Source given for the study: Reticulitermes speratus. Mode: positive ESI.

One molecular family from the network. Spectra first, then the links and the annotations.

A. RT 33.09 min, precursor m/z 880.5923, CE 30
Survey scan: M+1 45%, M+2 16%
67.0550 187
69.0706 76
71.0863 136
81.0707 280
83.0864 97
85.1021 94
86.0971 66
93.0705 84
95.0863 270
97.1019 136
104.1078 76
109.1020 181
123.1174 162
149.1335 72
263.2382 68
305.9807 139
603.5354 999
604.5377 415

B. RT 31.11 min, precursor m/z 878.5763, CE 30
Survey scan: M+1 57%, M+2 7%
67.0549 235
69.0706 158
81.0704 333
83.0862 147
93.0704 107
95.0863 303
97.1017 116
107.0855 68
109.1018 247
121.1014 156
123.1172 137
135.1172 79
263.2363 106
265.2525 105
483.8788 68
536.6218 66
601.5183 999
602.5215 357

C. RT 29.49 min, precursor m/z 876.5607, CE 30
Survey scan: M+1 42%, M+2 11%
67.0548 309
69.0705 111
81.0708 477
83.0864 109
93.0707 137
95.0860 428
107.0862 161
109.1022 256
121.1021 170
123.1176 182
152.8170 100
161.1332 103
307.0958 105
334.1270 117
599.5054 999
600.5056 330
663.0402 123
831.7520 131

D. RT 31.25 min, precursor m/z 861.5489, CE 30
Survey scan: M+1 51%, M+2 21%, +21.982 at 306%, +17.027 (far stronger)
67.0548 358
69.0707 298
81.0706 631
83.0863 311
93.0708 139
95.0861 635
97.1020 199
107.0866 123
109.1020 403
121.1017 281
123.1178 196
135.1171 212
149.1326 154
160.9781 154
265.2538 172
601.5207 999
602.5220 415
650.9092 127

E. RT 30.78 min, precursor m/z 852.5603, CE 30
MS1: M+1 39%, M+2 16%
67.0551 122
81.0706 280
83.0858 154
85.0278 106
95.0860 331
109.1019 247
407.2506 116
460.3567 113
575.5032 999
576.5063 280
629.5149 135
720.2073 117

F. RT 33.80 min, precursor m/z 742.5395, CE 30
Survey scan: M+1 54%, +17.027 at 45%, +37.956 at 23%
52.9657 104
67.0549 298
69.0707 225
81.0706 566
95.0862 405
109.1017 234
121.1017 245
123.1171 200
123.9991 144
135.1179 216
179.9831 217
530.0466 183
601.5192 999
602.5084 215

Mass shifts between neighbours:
B - D: 17.0273 (+H3N)
B - C: 2.0155 (+H2)
A - B: 2.0161 (+H2)
B - E: 26.0159 (+C2H2)
B - F: 136.0367 (+C4H8O5)

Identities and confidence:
D: Likely formula C45H81O13P ([M+H]+, ion C45H82O13P+).
B: PI 36:3, C45H81O13P, [M+NH4]+; phosphatidylinositol by its class-specific fragments.
C: Main product ions: 599.5054 C39H67O4+, 95.0860 C7H11+, 81.0708 C6H9+. Lipid: PI 36:4 (C45H79O13P, [M+NH4]+). Only the total of carbons and double bonds is known.
A: PI 36:2, C45H83O13P, [M+NH4]+; phosphatidylinositol by its class-specific fragments.
E: [M+NH4]+ of PI 34:2, C43H79O13P (rule-based lipid annotation). Sum composition; the individual chains are not resolved.
F: [M+H]+ of PE 36:3, C41H76NO8P (rule-based lipid annotation).
